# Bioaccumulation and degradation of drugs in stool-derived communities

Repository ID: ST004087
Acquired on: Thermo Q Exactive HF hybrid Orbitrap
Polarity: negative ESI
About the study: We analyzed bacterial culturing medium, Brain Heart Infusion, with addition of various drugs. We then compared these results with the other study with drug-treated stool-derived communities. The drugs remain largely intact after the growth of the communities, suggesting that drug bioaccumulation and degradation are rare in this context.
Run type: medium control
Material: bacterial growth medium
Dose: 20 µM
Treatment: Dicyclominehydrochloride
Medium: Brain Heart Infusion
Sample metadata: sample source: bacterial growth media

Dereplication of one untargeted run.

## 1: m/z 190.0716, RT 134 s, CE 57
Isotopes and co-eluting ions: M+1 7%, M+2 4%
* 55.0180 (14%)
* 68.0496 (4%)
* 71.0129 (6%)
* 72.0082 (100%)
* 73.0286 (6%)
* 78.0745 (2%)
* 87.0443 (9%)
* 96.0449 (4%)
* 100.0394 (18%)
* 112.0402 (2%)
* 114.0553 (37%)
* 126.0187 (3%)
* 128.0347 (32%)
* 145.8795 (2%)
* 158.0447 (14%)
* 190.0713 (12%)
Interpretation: Likely formula C7H13NO5 ([M-H]-, ion C7H12NO5-).
Peaks:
190.0713 precursor
158.0447 C6H8NO4- loss of CH4O
128.0347 C5H6NO3- loss of C2H6O2
114.0553 C5H8NO2- loss of C2H4O3
100.0394 C4H6NO2- loss of C3H6O3
96.0449 C5H6NO- loss of C2H6O4
87.0443 C4H7O2- loss of C3H5NO3
73.0286 C3H5O2- loss of C4H7NO3
72.0082 C2H2NO2- loss of C5H10O3
71.0129 C3H3O2- loss of C4H9NO3
55.0180 C3H3O- loss of C4H9NO4
Ranked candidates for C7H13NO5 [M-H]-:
COC(=O)C(C)NC(CO)C(=O)O (in silico): 0.07
COC(=O)C(CO)NC(C)C(=O)O (in silico): 0.03
none of these: 0.90

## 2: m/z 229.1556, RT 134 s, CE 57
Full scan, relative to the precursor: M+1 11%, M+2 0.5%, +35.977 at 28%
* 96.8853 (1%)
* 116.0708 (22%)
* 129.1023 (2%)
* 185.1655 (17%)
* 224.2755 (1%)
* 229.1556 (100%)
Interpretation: Likely formula C11H22N2O3 ([M-H]-, ion C11H21N2O3-).
Peaks:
229.1556 precursor
185.1655 C10H21N2O- loss of CO2
129.1023 C6H13N2O- loss of C5H8O2
116.0708 C5H10NO2- loss of C6H11NO
Ranked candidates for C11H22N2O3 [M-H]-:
Leucylvaline, CC(C)CC(N)C(=O)NC(C(=O)O)C(C)C: 0.27
H-Ile-Val-OH, CCC(C)C(N)C(=O)NC(C(=O)O)C(C)C: 0.12
none of these: 0.61

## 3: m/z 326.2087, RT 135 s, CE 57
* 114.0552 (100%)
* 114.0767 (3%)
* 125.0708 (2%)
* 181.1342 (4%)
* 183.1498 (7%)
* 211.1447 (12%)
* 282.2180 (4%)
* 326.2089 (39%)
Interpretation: Likely formula C16H29N3O4 ([M-H]-, ion C16H28N3O4-). Likely class: Carboxylic acids and derivatives.
Peaks:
326.2089 precursor
211.1447 C11H19N2O2- loss of C5H9NO2
183.1498 C10H19N2O- loss of C6H9NO3
114.0552 C5H8NO2-

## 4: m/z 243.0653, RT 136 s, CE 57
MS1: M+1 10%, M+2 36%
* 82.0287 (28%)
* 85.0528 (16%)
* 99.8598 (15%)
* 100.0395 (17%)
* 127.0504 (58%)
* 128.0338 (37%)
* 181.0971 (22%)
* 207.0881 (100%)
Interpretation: Likely formula C9H12N4O2 ([M+Cl]-, ion C9H12ClN4O2-). Another ion of the same compound would help confirm this.
Peaks:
207.0881 C9H11N4O2- loss of HCl
127.0504 C5H7N2O2- loss of C4H5ClN2
100.0395 C4H6NO2- loss of C5H6ClN3
82.0287 C4H4NO- loss of C5H8ClN3O

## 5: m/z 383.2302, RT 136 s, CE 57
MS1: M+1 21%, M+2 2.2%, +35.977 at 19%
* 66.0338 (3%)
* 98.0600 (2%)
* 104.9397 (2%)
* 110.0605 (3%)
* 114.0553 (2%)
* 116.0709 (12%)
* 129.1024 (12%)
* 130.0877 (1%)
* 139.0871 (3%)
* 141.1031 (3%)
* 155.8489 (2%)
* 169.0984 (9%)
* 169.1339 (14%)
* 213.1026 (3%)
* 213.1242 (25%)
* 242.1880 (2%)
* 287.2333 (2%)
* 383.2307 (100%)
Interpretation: The ion is C18H31N4O5-.
Peaks:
383.2307 precursor
287.2333 C15H31N2O3- loss of C3N2O2
213.1242 C10H17N2O3- loss of C8H14N2O2
169.1339 C9H17N2O-
169.0984 C8H13N2O2-
141.1031 C7H13N2O-
139.0871 C7H11N2O-
130.0877 C6H12NO2-
129.1024 C6H13N2O-
116.0709 C5H10NO2-
114.0553 C5H8NO2-
110.0605 C6H8NO-
98.0600 C5H8NO-
66.0338 C4H4N-

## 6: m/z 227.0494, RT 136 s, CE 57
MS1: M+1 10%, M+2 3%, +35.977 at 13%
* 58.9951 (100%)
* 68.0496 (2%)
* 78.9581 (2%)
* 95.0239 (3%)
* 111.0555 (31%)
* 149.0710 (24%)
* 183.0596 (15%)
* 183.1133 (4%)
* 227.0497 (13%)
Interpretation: Likely formula C9H12N2O3S ([M-H]-, ion C9H11N2O3S-).
Peaks:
227.0497 precursor
183.0596 C8H11N2OS- loss of CO2
149.0710 C8H9N2O- loss of CH2O2S
111.0555 C5H7N2O- loss of C4H4O2S
58.9951 C2H3S- loss of C7H8N2O3

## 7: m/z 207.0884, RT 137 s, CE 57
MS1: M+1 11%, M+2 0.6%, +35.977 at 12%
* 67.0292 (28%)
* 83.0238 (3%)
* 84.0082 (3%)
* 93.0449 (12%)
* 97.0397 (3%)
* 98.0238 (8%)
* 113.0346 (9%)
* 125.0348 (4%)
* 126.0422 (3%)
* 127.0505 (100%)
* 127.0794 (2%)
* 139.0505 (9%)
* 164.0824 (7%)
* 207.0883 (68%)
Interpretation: Likely formula C9H12N4O2 ([M-H]-, ion C9H11N4O2-).
Peaks:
207.0883 precursor
164.0824 C8H10N3O- loss of HNCO
139.0505 C6H7N2O2- loss of C3H4N2
127.0505 C5H7N2O2- loss of C4H4N2
113.0346 C4H5N2O2- loss of C5H6N2
98.0238 C4H4NO2- loss of C5H7N3
93.0449 C5H5N2- loss of C4H6N2O2
67.0292 C3H3N2- loss of C6H8N2O2
Ranked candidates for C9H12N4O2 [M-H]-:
3-(1H-imidazol-5-ylmethyl)-6-methylpiperazine-2,5-dione, CC1NC(=O)C(Cc2cnc[nH]2)NC1=O (in silico): 0.15
none of these: 0.85

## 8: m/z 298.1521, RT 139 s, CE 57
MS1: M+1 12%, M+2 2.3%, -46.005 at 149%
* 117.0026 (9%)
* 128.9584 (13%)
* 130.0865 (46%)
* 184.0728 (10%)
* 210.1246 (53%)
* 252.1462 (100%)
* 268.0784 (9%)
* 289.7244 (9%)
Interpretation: The ion is C12H20N5O4-. Likely class: Carboxylic acids and derivatives. Another ion of the same compound would help confirm this.
Peaks:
252.1462 C11H18N5O2- loss of CH2O2
210.1246 C10H16N3O2- loss of C2H4N2O2
130.0865 C6H12NO2- loss of C6H8N4O2

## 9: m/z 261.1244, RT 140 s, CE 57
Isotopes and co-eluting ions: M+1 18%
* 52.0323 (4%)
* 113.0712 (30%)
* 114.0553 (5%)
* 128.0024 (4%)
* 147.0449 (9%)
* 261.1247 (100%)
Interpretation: The ion is C14H17N2O3-. Likely class: Carboxylic acids and derivatives.
Peaks:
261.1247 precursor
147.0449 C9H7O2- loss of C5H10N2O
114.0553 C5H8NO2- loss of C9H9NO
113.0712 C5H9N2O- loss of C9H8O2

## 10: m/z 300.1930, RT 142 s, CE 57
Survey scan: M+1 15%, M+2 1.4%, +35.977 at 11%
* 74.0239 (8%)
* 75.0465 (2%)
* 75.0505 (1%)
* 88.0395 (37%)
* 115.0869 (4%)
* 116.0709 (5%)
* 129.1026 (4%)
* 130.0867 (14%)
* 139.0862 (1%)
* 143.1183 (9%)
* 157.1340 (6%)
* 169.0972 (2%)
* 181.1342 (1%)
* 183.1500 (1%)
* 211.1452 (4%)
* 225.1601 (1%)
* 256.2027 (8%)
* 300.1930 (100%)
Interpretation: Likely formula C14H27N3O4 ([M-H]-, ion C14H26N3O4-).
Peaks:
300.1930 precursor
256.2027 C13H26N3O2- loss of CO2
211.1452 C11H19N2O2- loss of C3H7NO2
181.1342 C10H17N2O- loss of C4H9NO3
169.0972 C8H13N2O2- loss of C6H13NO2
157.1340 C8H17N2O- loss of C6H9NO3
143.1183 C7H15N2O- loss of C7H11NO3
130.0867 C6H12NO2- loss of C8H14N2O2
129.1026 C6H13N2O- loss of C8H13NO3
116.0709 C5H10NO2- loss of C9H16N2O2
115.0869 C5H11N2O- loss of C9H15NO3
88.0395 C3H6NO2-
74.0239 C2H4NO2-
Ranked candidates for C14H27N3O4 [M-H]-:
Leu-Val-Ala, CC(C)CC(N)C(=O)NC(C(=O)NC(C)C(=O)O)C(C)C: 0.09
Ile-Val-Ala, CCC(C)C(N)C(=O)NC(C(=O)NC(C)C(=O)O)C(C)C: 0.03
none of these: 0.88

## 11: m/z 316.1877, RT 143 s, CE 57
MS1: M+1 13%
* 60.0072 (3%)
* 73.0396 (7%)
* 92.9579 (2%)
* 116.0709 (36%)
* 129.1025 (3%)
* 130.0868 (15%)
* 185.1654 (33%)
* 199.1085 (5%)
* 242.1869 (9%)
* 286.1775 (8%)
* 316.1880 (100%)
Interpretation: Likely formula C14H27N3O5 ([M-H]-, ion C14H26N3O5-).
Peaks:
316.1880 precursor
286.1775 C13H24N3O4- loss of CH2O
242.1869 C12H24N3O2- loss of C2H2O3
199.1085 C9H15N2O3- loss of C5H11NO2
185.1654 C10H21N2O- loss of C4H5NO4
130.0868 C6H12NO2- loss of C8H14N2O3
129.1025 C6H13N2O- loss of C8H13NO4
116.0709 C5H10NO2-
73.0396 C2H5N2O-
60.0072 CH2NO2-
Ranked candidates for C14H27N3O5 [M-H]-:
Ser-Ile-Val, CCC(C)C(NC(=O)C(N)CO)C(=O)NC(C(=O)O)C(C)C: 0.17
Ser-Leu-Val, CC(C)CC(NC(=O)C(N)CO)C(=O)NC(C(=O)O)C(C)C: 0.16
none of these: 0.67

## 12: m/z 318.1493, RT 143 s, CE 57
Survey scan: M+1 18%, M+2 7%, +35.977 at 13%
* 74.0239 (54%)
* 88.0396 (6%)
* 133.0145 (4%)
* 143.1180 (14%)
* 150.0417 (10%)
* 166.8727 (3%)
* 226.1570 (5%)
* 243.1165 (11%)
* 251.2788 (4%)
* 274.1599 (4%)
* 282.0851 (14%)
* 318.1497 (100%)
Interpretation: The ion is C13H24N3O4S-.
Peaks:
318.1497 precursor
274.1599 C12H24N3O2S- loss of CO2
243.1165 C11H19N2O2S- loss of C2H5NO2
143.1180 C7H15N2O- loss of C6H9NO3S
88.0396 C3H6NO2-
74.0239 C2H4NO2-

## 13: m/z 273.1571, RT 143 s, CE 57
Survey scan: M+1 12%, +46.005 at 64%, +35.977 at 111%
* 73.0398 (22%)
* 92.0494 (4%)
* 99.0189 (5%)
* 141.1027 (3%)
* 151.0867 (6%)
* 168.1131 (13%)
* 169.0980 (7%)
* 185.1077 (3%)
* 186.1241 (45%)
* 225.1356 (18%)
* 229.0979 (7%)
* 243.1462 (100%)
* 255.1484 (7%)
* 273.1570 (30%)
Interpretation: Likely formula C11H22N4O4 ([M-H]-, ion C11H21N4O4-).
Peaks:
273.1570 precursor
243.1462 C10H19N4O3- loss of CH2O
225.1356 C10H17N4O2- loss of CH4O2
186.1241 C8H16N3O2- loss of C3H5NO2
169.0980 C8H13N2O2- loss of C3H8N2O2
168.1131 C8H14N3O- loss of C3H7NO3
151.0867 C8H11N2O- loss of C3H10N2O3
99.0189 C3H3N2O2- loss of C8H18N2O2
92.0494 C6H6N- loss of C5H15N3O4
73.0398 C2H5N2O-
Ranked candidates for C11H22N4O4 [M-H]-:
CC(C)CC(NC(=O)C(N)CO)C(=O)NCC(N)=O: 0.23
CCC(C)C(NC(=O)C(N)CO)C(=O)NCC(N)=O (in silico): 0.03
none of these: 0.74

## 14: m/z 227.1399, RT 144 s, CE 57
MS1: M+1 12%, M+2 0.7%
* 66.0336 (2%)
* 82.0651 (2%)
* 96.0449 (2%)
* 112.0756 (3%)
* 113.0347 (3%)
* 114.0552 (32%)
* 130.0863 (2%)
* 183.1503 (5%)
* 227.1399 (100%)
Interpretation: The ion is C11H19N2O3-.
Peaks:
227.1399 precursor
183.1503 C10H19N2O- loss of CO2
130.0863 C6H12NO2- loss of C5H7NO
114.0552 C5H8NO2- loss of C6H11NO
113.0347 C4H5N2O2- loss of C7H14O
112.0756 C6H10NO- loss of C5H9NO2
96.0449 C5H6NO- loss of C6H13NO2
82.0651 C5H8N- loss of C6H11NO3
66.0336 C4H4N- loss of C7H15NO3

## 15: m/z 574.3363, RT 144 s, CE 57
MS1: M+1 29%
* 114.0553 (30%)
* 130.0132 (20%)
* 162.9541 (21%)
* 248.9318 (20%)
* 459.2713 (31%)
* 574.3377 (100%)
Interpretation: Unassigned.

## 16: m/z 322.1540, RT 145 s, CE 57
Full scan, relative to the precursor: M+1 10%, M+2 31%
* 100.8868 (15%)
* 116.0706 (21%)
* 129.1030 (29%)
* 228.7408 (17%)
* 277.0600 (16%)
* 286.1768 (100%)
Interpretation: Likely formula C13H25N3O4 ([M+Cl]-, ion C13H25ClN3O4-).
Peaks:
286.1768 C13H24N3O4- loss of HCl
129.1030 C6H13N2O- loss of C7H12ClNO3
116.0706 C5H10NO2-
Ranked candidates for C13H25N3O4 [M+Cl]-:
Ile-Gly-Val, CCC(C)C(N)C(=O)NCC(=O)NC(C(=O)O)C(C)C: 0.11
Leu-Gly-Val, CC(C)CC(N)C(=O)NCC(=O)NC(C(=O)O)C(C)C: 0.10
none of these: 0.79

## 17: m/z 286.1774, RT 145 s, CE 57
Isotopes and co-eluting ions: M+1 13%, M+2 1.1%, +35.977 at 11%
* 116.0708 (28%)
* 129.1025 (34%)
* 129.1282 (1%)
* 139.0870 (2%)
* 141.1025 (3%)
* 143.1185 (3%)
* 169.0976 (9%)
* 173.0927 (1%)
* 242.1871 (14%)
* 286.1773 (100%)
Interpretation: The ion is C13H24N3O4-. Possibly formed in the source.
Peaks:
286.1773 precursor
242.1871 C12H24N3O2- loss of CO2
169.0976 C8H13N2O2- loss of C5H11NO2
143.1185 C7H15N2O- loss of C6H9NO3
141.1025 C7H13N2O- loss of C6H11NO3
139.0870 C7H11N2O- loss of C6H13NO3
129.1025 C6H13N2O- loss of C7H11NO3
116.0708 C5H10NO2- loss of C8H14N2O2

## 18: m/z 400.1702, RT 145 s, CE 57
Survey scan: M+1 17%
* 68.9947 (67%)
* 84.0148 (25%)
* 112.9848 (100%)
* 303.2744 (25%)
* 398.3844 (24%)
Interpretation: Likely formula C13H25N3O4 ([M+CF3COO]-, ion C15H25F3N3O6-). Likely class: Polypeptides. Another ion of the same compound would help confirm this.
Peaks:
112.9848 C2F3O2-
68.9947 CF3-

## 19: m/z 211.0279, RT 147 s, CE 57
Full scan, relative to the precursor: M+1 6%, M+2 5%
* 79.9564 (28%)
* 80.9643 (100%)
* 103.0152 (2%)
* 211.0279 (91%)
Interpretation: Likely formula C6H12O6S ([M-H]-, ion C6H11O6S-).
Peaks:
211.0279 precursor
80.9643 HO3S- loss of C6H10O3

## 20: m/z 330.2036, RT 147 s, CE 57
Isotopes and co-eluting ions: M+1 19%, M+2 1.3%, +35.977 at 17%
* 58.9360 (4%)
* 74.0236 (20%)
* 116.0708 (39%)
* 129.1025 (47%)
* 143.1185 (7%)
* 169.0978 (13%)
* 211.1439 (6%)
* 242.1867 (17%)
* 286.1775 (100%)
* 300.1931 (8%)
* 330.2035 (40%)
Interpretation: Likely formula C15H29N3O5 ([M-H]-, ion C15H28N3O5-).
Peaks:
330.2035 precursor
300.1931 C14H26N3O4- loss of CH2O
286.1775 C13H24N3O4- loss of C2H4O
242.1867 C12H24N3O2- loss of C3H4O3
211.1439 C11H19N2O2- loss of C4H9NO3
169.0978 C8H13N2O2- loss of C7H15NO3
143.1185 C7H15N2O- loss of C8H13NO4
129.1025 C6H13N2O-
116.0708 C5H10NO2-
74.0236 C2H4NO2-
Ranked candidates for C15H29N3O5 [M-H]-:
Leu-Thr-Val, CC(C)CC(N)C(=O)NC(C(=O)NC(C(=O)O)C(C)C)C(C)O: 0.15
Ile-Thr-Val, CCC(C)C(N)C(=O)NC(C(=O)NC(C(=O)O)C(C)C)C(C)O: 0.11
none of these: 0.74

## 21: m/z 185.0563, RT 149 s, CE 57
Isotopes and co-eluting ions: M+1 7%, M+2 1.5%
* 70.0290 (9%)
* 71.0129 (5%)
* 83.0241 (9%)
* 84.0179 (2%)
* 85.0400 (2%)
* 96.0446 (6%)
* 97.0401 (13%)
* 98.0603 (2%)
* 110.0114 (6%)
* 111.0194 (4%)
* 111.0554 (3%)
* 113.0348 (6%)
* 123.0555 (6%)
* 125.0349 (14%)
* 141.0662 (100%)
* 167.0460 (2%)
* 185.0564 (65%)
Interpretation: The ion is C7H9N2O4-.
Peaks:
185.0564 precursor
141.0662 C6H9N2O2- loss of CO2
125.0349 C5H5N2O2- loss of C2H4O2
123.0555 C6H7N2O- loss of CH2O3
113.0348 C4H5N2O2- loss of C3H4O2
97.0401 C4H5N2O- loss of C3H4O3
96.0446 C5H6NO- loss of C2H3NO3
83.0241 C3H3N2O- loss of C4H6O3
71.0129 C3H3O2- loss of C4H6N2O2
70.0290 C3H4NO- loss of C4H5NO3

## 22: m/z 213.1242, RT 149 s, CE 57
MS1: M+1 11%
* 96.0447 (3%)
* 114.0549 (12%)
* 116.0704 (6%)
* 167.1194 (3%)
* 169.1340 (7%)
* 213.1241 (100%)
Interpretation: The ion is C10H17N2O3-.
Peaks:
213.1241 precursor
169.1340 C9H17N2O- loss of CO2
167.1194 C9H15N2O- loss of CH2O2
116.0704 C5H10NO2- loss of C5H7NO
114.0549 C5H8NO2- loss of C5H9NO
96.0447 C5H6NO- loss of C5H11NO2

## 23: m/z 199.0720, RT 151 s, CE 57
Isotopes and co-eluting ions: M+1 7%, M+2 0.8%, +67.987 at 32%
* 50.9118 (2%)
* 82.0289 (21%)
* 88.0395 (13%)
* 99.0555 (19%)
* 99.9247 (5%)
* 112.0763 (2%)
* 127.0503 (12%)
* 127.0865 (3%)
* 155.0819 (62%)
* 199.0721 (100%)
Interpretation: The ion is C8H11N2O4-.
Peaks:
199.0721 precursor
155.0819 C7H11N2O2- loss of CO2
127.0865 C6H11N2O- loss of C2O3
127.0503 C5H7N2O2- loss of C3H4O2
99.0555 C4H7N2O- loss of C4H4O3
88.0395 C3H6NO2- loss of C5H5NO2
82.0289 C4H4NO- loss of C4H7NO3

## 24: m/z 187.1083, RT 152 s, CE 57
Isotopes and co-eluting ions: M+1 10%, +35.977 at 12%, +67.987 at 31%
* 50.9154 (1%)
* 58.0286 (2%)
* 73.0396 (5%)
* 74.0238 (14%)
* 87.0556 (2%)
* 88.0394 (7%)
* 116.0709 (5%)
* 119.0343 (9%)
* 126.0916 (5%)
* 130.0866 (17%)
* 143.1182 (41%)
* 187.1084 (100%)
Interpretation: Likely formula C8H16N2O3 ([M-H]-, ion C8H15N2O3-).
Peaks:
187.1084 precursor
143.1182 C7H15N2O- loss of CO2
130.0866 C6H12NO2- loss of C2H3NO
126.0916 C7H12NO- loss of CH3NO2
116.0709 C5H10NO2- loss of C3H5NO
88.0394 C3H6NO2- loss of C5H9NO
87.0556 C3H7N2O- loss of C5H8O2
74.0238 C2H4NO2- loss of C6H11NO
73.0396 C2H5N2O- loss of C6H10O2
58.0286 C2H4NO- loss of C6H11NO2
Ranked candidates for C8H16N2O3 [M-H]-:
Gly-Leu, CC(C)CC(NC(=O)CN)C(=O)O: 0.45
Ala-Val, CC(N)C(=O)NC(C(=O)O)C(C)C: 0.09
Gly-Ile, CCC(C)C(NC(=O)CN)C(=O)O: 0.06
none of these: 0.40

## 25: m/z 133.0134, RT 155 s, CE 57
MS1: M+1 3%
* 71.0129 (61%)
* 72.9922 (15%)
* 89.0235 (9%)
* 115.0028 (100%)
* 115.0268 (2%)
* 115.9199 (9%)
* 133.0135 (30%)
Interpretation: The ion is C4H5O5-.
Peaks:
133.0135 precursor
115.0028 C4H3O4- loss of H2O
89.0235 C3H5O3- loss of CO2
72.9922 C2HO3- loss of C2H4O2
71.0129 C3H3O2- loss of CH2O3

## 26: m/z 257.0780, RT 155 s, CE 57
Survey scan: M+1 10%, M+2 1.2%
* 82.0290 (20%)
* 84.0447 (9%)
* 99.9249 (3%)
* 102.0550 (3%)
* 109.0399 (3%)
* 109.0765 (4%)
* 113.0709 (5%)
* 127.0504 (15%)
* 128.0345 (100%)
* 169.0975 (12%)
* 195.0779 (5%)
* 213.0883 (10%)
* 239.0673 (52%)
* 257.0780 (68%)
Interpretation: The ion is C10H13N2O6-.
Peaks:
257.0780 precursor
239.0673 C10H11N2O5- loss of H2O
213.0883 C9H13N2O4- loss of CO2
195.0779 C9H11N2O3- loss of CH2O3
169.0975 C8H13N2O2- loss of C2O4
128.0345 C5H6NO3- loss of C5H7NO3
127.0504 C5H7N2O2- loss of C5H6O4
113.0709 C5H9N2O- loss of C5H4O5
109.0765 C6H9N2- loss of C4H4O6
84.0447 C4H6NO- loss of C6H7NO5
82.0290 C4H4NO- loss of C6H9NO5

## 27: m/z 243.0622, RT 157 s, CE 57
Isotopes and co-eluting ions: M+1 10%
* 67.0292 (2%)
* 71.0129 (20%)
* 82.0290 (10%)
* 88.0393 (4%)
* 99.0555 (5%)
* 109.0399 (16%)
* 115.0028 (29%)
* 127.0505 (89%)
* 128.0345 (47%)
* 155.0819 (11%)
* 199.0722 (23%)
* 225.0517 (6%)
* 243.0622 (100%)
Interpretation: The ion is C9H11N2O6-. Likely class: Peptidomimetics.
Peaks:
243.0622 precursor
225.0517 C9H9N2O5- loss of H2O
199.0722 C8H11N2O4- loss of CO2
155.0819 C7H11N2O2- loss of C2O4
128.0345 C5H6NO3- loss of C4H5NO3
127.0505 C5H7N2O2- loss of C4H4O4
115.0028 C4H3O4- loss of C5H8N2O2
109.0399 C5H5N2O- loss of C4H6O5
99.0555 C4H7N2O- loss of C5H4O5
88.0393 C3H6NO2- loss of C6H5NO4
82.0290 C4H4NO- loss of C5H7NO5
71.0129 C3H3O2- loss of C6H8N2O4

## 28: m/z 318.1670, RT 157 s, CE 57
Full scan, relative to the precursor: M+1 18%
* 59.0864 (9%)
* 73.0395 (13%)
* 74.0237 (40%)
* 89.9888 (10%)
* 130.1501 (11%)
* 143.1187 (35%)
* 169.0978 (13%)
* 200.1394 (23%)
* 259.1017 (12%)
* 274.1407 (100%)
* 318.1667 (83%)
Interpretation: Likely formula C13H25N3O6 ([M-H]-, ion C13H24N3O6-).
Peaks:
318.1667 precursor
274.1407 C11H20N3O5- loss of C2H4O
200.1394 C9H18N3O2- loss of C4H6O4
169.0978 C8H13N2O2- loss of C5H11NO4
143.1187 C7H15N2O- loss of C6H9NO5
74.0237 C2H4NO2-
73.0395 C2H5N2O-
59.0864 C4H11-
Ranked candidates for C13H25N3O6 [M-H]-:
Ser-Ile-Thr, CCC(C)C(NC(=O)C(N)CO)C(=O)NC(C(=O)O)C(C)O: 0.07
Thr-Ile-Ser, CCC(C)C(NC(=O)C(N)C(C)O)C(=O)NC(CO)C(=O)O: 0.05
Ser-Leu-Thr, CC(C)CC(NC(=O)C(N)CO)C(=O)NC(C(=O)O)C(C)O: 0.04
Thr-Leu-Ser, CC(C)CC(NC(=O)C(N)C(C)O)C(=O)NC(CO)C(=O)O: 0.04
none of these: 0.80

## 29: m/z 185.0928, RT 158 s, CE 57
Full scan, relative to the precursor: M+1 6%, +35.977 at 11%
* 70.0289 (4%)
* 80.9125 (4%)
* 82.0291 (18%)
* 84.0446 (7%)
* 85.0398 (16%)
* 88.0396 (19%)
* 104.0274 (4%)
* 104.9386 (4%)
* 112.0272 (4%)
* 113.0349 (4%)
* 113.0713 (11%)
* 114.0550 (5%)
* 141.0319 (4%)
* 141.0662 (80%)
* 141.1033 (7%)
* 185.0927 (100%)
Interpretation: Likely formula C8H14N2O3 ([M-H]-, ion C8H13N2O3-).
Peaks:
185.0927 precursor
141.1033 C7H13N2O- loss of CO2
141.0662 C6H9N2O2- loss of C2H4O
114.0550 C5H8NO2- loss of C3H5NO
113.0713 C5H9N2O- loss of C3H4O2
113.0349 C4H5N2O2- loss of C4H8O
88.0396 C3H6NO2- loss of C5H7NO
85.0398 C3H5N2O- loss of C5H8O2
84.0446 C4H6NO- loss of C4H7NO2
82.0291 C4H4NO- loss of C4H9NO2
70.0289 C3H4NO- loss of C5H9NO2
Ranked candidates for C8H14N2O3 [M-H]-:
H-pro-ala-oh, CC(NC(=O)C1CCCN1)C(=O)O: 0.40
none of these: 0.60
